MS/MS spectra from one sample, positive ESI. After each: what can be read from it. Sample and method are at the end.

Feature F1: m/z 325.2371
peakList = [(81.0705, 65, "C6H9+"), (83.0497, 23, "C5H7O+"), (83.0861, 22, "C6H11+"), (93.0703, 34, "C7H9+"), (95.0860, 76, "C7H11+"), (107.0859, 35, "C8H11+"), (109.1015, 48, "C8H13+"), (111.0443, 100, "C6H7O2+"), (121.1013, 47), (135.1169, 38, "C10H15+"), (279.2312, 45), (289.2152, 47), (307.2258, 78), (307.2623, 32)]
Composition C19H33O4+; not identified further. (p = 1.00). Retention time: 10.0 min.

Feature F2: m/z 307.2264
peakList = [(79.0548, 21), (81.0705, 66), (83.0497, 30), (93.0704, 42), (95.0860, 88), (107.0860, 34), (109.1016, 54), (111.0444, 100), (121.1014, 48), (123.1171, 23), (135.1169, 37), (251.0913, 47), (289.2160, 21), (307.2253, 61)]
No annotation. Retention time: 10.0 min.

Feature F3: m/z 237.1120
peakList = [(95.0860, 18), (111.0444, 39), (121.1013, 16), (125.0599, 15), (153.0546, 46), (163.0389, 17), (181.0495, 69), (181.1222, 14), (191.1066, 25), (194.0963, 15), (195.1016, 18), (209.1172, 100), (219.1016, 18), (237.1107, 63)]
No confident match or formula. Retention time: 10.0 min.

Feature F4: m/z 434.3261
peakList = [(81.0705, 6, "C6H9+"), (93.0704, 6, "C7H9+"), (95.0860, 6, "C7H11+"), (98.9846, 9), (105.0338, 9, "C7H5O+"), (107.0858, 4), (109.1016, 4, "C8H13+"), (112.1124, 100, "C7H14N+"), (121.1014, 4), (165.1274, 14, "C11H17O+"), (193.1223, 5, "C12H17O2+"), (249.1845, 8, "C16H25O2+"), (416.3162, 22, "C26H42NO3+ (loss of H2O)"), (434.3291, 54, "precursor")]
Composition C26H44NO4+; not identified further. (p = 1.00). Retention time: 10.0 min.

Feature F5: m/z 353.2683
peakList = [(79.0548, 11, "C6H7+"), (81.0705, 38, "C6H9+"), (83.0861, 12, "C6H11+"), (93.0704, 17, "C7H9+"), (95.0860, 42, "C7H11+"), (107.0859, 18, "C8H11+"), (109.1015, 26, "C8H13+"), (121.1014, 24), (133.1012, 12), (135.1169, 15, "C10H15+"), (289.2523, 14, "C20H33O+ (loss of CH2O2 + H2O)"), (307.2628, 12, "C20H35O2+ (loss of CH2O2)"), (317.2473, 50, "C21H33O2+ (loss of 2 H2O)"), (335.2579, 100, "C21H35O3+ (loss of H2O)")]
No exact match. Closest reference: FA 18:2;O ([M+H]+ 297.2424), shifted by +56.0262 (+C3H4O). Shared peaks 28, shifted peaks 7. So [M+H]+ of C21H36O4. The link is tentative. Retention time: 10.1 min.

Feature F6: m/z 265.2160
peakList = [(81.0705, 100, "C6H9+"), (93.0704, 24, "C7H9+"), (95.0860, 92, "C7H11+"), (107.0859, 24, "C8H11+"), (109.1015, 53, "C8H13+"), (121.1014, 26), (123.1170, 34, "C9H15+"), (135.1169, 25, "C10H15+"), (137.1325, 15, "C10H17+"), (149.1325, 15, "C11H17+"), (209.1171, 26), (229.1950, 15, "C17H25+ (loss of 2 H2O)"), (247.2055, 17, "C17H27O+ (loss of H2O)"), (265.2156, 97, "precursor")]
Composition C17H29O2+; not identified further. Class: Fatty Acyls. (p = 1.00). Retention time: 10.1 min.

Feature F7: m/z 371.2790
peakList = [(81.0705, 100, "C6H9+"), (83.0861, 26, "C6H11+"), (95.0860, 98, "C7H11+"), (97.1016, 31, "C7H13+"), (107.0859, 26, "C8H11+"), (109.1015, 74, "C8H13+"), (121.1014, 33), (123.1170, 42, "C9H15+"), (133.1012, 25), (135.1169, 30, "C10H15+"), (289.2522, 42, "C20H33O+ (loss of CH6O4)"), (307.2630, 59, "C20H35O2+ (loss of CH2O2 + H2O)"), (317.2474, 87, "C21H33O2+ (loss of 3 H2O)"), (335.2578, 87, "C21H35O3+ (loss of 2 H2O)")]
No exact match. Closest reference: a known compound, O=C(O)CCCCCCCCCCC(=O)CCCCC(=O)O ([M+H]+ 315.2166), shifted by +56.0626 (+C4H8). 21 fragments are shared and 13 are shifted. So [M+H]+ of C21H38O5. Suggests C4H8 more (longer chain). The scaffold is a hypothesis. Retention time: 10.1 min.

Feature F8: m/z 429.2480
peakList = [(81.0705, 6, "C6H9+"), (95.0860, 8, "C7H11+"), (107.0859, 5, "C8H11+"), (109.1015, 5, "C8H13+"), (121.1013, 5), (153.0547, 6, "C8H9O3+"), (181.0496, 14, "C9H9O4+"), (191.1067, 9, "C12H15O2+"), (209.1172, 53, "C12H17O3+"), (219.1013, 5, "C13H15O3+"), (237.1121, 100, "C13H17O4+"), (293.1746, 29, "C17H25O4+"), (355.1753, 8, "C18H27O7+ (loss of C4H10O)"), (411.2381, 28, "C22H35O7+ (loss of H2O)")]
Composition C22H37O8+; not identified further. (p = 0.97). Retention time: 10.2 min.

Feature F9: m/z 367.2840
peakList = [(81.0705, 74, "C6H9+"), (85.1018, 100, "C6H13+"), (93.0704, 41, "C7H9+"), (95.0860, 93, "C7H11+"), (107.0859, 54, "C8H11+"), (109.1015, 73, "C8H13+"), (119.0858, 46, "C9H11+"), (121.1014, 54), (123.1170, 37, "C9H15+"), (133.1013, 40), (135.1169, 42, "C10H15+"), (321.2785, 38), (331.2627, 77, "C22H35O2+ (loss of 2 H2O)"), (349.2737, 53, "C22H37O3+ (loss of H2O)")]
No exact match. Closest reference: FA 20:2 ([M+H]+ 309.2788), shifted by +58.0055 (+C2H2O2). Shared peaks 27, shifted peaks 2. Likely C22H38O4, observed as [M+H]+. The link is tentative. Retention time: 10.2 min.

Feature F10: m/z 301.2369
peakList = [(81.0704, 91, "C6H9+"), (83.0861, 56, "C6H11+"), (95.0860, 100, "C7H11+"), (97.1016, 44, "C7H13+"), (107.0859, 37, "C8H11+"), (109.1015, 56, "C8H13+"), (121.1014, 57), (123.1170, 34, "C9H15+"), (135.1168, 56, "C10H15+"), (149.1324, 46, "C11H17+"), (163.1480, 33, "C12H19+"), (219.2106, 54, "C16H27+ (loss of CH6O4)"), (237.2211, 36, "C16H29O+ (loss of CH2O2 + H2O)"), (301.2377, 86, "precursor")]
C17H33O4+; most likely C17H32O4 as [M+H]+. No structure assigned. Class: Fatty Acyls. (p = 0.97). Retention time: 10.2 min.
Candidates for C17H32O4 [M+H]+, with the chance of each: Heptadecanedioic acid, O=C(O)CCCCCCCCCCCCCCCC(=O)O (0.46); none of these (0.54)

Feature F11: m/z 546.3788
peakList = [(79.0548, 3, "C6H7+"), (81.0704, 2, "C6H9+"), (91.0547, 3, "C7H7+"), (93.0704, 3, "C7H9+"), (95.0860, 2, "C7H11+"), (100.1125, 10, "C6H14N+"), (104.1074, 6), (105.0702, 2, "C8H9+"), (132.1020, 2, "C6H14NO2+"), (144.1019, 7, "C7H14NO2+"), (162.1124, 5, "C7H16NO3+"), (236.1492, 20, "C10H22NO5+"), (528.3674, 2), (546.3779, 100, "precursor")]
Fragments are those of a lyso-DGTS or lyso-DGTA betaine lipid. Mass fits LDGTS 22:6, C32H51NO6, as [M+H]+. The chain is known only by its carbons and double bonds. Retention time: 10.2 min.

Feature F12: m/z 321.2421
peakList = [(81.0705, 75, "C6H9+"), (83.0861, 22, "C6H11+"), (93.0704, 35, "C7H9+"), (95.0860, 100, "C7H11+"), (107.0859, 35, "C8H11+"), (109.1015, 62, "C8H13+"), (111.0444, 58), (121.1014, 41), (123.0807, 75, "C8H11O+"), (123.1170, 32, "C9H15+"), (135.1169, 31, "C10H15+"), (149.1324, 24, "C11H17+"), (303.2319, 23, "C20H31O2+ (loss of H2O)"), (321.2409, 69, "precursor")]
Tentative: 6-Oxocativic acid (C20H32O3, [M+H]+), CC1=CC(=O)C2C(C)(C)CCCC2(C)C1CCC(C)CC(=O)O, or a close isomer. The spectrum does not separate it from CC1=C(CCC(C)CC(=O)O)C2(C)CCCC(C)(C)C2C(=O)C1. Compound class: Lipids and lipid-like molecules / Prenol lipids. Retention time: 10.2 min.

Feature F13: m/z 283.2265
peakList = [(81.0705, 76, "C6H9+"), (83.0861, 42, "C6H11+"), (93.0704, 36, "C7H9+"), (95.0860, 91, "C7H11+"), (107.0859, 40, "C8H11+"), (109.1015, 53, "C8H13+"), (121.1014, 55), (135.1169, 48, "C10H15+"), (149.1325, 37, "C11H17+"), (181.1223, 59, "C11H17O2+"), (195.1016, 37), (219.2107, 38, "C16H27+ (loss of CH2O2 + H2O)"), (265.1800, 60), (265.2161, 100, "C17H29O2+ (loss of H2O)")]
Composition C17H31O3+; not identified further. (p = 0.99). Retention time: 10.2 min.

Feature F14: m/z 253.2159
peakList = [(81.0705, 66, "C6H9+"), (83.0861, 41, "C6H11+"), (93.0704, 17, "C7H9+"), (95.0860, 100, "C7H11+"), (97.1016, 27, "C7H13+"), (107.0859, 16, "C8H11+"), (109.1015, 61, "C8H13+"), (121.1014, 18), (123.1170, 27, "C9H15+"), (133.1012, 16), (135.1169, 20, "C10H15+"), (137.1325, 14, "C10H17+"), (207.1015, 24), (217.1950, 13, "C16H25+ (loss of 2 H2O)")]
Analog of FA 20:2; mass difference -56.0626, -C4H8. 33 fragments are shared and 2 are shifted. Ion C16H29O2+, neutral C16H28O2. Most simply C4H8 fewer (shorter chain), position undetermined. Retention time: 10.2 min.

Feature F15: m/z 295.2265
peakList = [(81.0704, 81, "C6H9+"), (83.0861, 47, "C6H11+"), (93.0703, 78, "C7H9+"), (95.0860, 89, "C7H11+"), (97.1016, 38, "C7H13+"), (107.0859, 58, "C8H11+"), (109.1015, 58, "C8H13+"), (119.0857, 42, "C9H11+"), (121.1014, 88), (133.1012, 48), (135.1169, 61, "C10H15+"), (147.1168, 38, "C11H15+"), (249.2211, 41, "C17H29O+ (loss of CH2O2)"), (277.2161, 100, "C18H29O2+ (loss of H2O)")]
Composition C18H31O3+; not identified further. (p = 1.00). Retention time: 10.2 min.

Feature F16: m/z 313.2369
peakList = [(81.0705, 34, "C6H9+"), (83.0861, 23, "C6H11+"), (93.0704, 24, "C7H9+"), (95.0860, 40, "C7H11+"), (107.0859, 19, "C8H11+"), (109.1015, 27, "C8H13+"), (121.1014, 32), (133.1013, 20), (135.1169, 22, "C10H15+"), (231.2107, 22, "C17H27+ (loss of CH6O4)"), (249.2213, 32), (277.2161, 100, "C18H29O2+ (loss of 2 H2O)"), (295.2271, 25, "C18H31O3+ (loss of H2O)"), (313.2366, 37, "precursor")]
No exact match. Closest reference: FA 18:2;O3 ([M+H-H2O]+ 311.2217), shifted by +2.0157 (+H2). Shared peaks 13, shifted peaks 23. Ion formula C18H33O4+. Reads as two more hydrogens (a reduced form). The scaffold is a hypothesis. Retention time: 10.3 min.

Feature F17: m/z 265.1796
peakList = [(81.0705, 7, "C6H9+"), (93.0704, 4, "C7H9+"), (95.0860, 7, "C7H11+"), (107.0859, 5, "C8H11+"), (109.1015, 6, "C8H13+"), (121.1014, 7), (123.1169, 4, "C9H15+"), (135.1168, 5, "C10H15+"), (149.0962, 4, "C10H13O+"), (153.0547, 5, "C8H9O3+"), (163.1116, 4, "C11H15O+"), (209.1172, 17, "C12H17O3+ (loss of C4H8)"), (247.2059, 4), (265.1798, 100, "precursor")]
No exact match. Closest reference: Sclareolide, CC1(C)CCCC2(C)C1CCC1(C)OC(=O)CC12 ([M+H-H2O]+ 233.1900), shifted by +31.9898 (+O2). 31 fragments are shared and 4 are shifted. Ion formula C16H25O3+. The formula is firmer than the structure. Co-elutes with F13, which gives this ion as a fragment: possibly formed in the source. Retention time: 10.3 min.

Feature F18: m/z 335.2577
peakList = [(81.0705, 85, "C6H9+"), (83.0861, 22, "C6H11+"), (89.0602, 31), (93.0704, 33, "C7H9+"), (95.0860, 100, "C7H11+"), (97.0652, 24, "C6H9O+"), (107.0859, 31, "C8H11+"), (109.1015, 64, "C8H13+"), (121.1014, 33), (123.1170, 32, "C9H15+"), (125.0598, 25, "C7H9O2+"), (135.1169, 26, "C10H15+"), (317.2474, 23, "C21H33O2+ (loss of H2O)"), (335.2574, 84, "precursor")]
Composition C21H35O3+; not identified further. (p = 1.00). Retention time: 10.3 min.

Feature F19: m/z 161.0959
peakList = [(91.0547, 7, "C7H7+ (loss of C4H6O)"), (93.0703, 3, "C7H9+ (loss of C4H4O)"), (105.0702, 28, "C8H9+ (loss of C3H4O)"), (115.0544, 2, "C9H7+ (loss of C2H6O)"), (117.0700, 2, "C9H9+ (loss of C2H4O)"), (118.0779, 1), (121.0649, 4, "C8H9O+ (loss of C3H4)"), (128.0622, 2), (131.0856, 4, "C10H11+ (loss of CH2O)"), (133.0649, 4, "C9H9O+ (loss of C2H4)"), (133.1012, 26), (145.0646, 1, "C10H9O+ (loss of CH4)"), (146.0725, 9, "C10H10O+•"), (161.0959, 100, "precursor")]
Composition C11H13O+; not identified further. (p = 1.00). Retention time: 10.3 min.

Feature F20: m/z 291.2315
peakList = [(81.0705, 10, "C6H9+"), (85.1018, 25, "C6H13+"), (89.0603, 100), (93.0704, 8, "C7H9+"), (95.0860, 12, "C7H11+"), (107.0859, 8, "C8H11+"), (109.1015, 9, "C8H13+"), (121.1014, 8), (133.0860, 18), (151.0966, 24), (179.1430, 5, "C12H19O+"), (250.1518, 15), (263.2368, 20, "C18H31O+ (loss of CO)"), (291.2312, 35, "precursor")]
Composition C19H31O2+; not identified further. (p = 1.00). Retention time: 10.3 min.

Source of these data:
Source given for the study: environmental samples
Acquired on: Q Exactive
Study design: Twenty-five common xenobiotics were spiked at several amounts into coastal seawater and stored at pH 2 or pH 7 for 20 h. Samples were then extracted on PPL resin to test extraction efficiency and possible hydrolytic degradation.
Material: seawater extracted on PPL resin
Dose: 100 ng
Time: 20 h
Treatment: xenobiotic mix spike
Storage ph: 7
Setting: coastal seawater pier
Data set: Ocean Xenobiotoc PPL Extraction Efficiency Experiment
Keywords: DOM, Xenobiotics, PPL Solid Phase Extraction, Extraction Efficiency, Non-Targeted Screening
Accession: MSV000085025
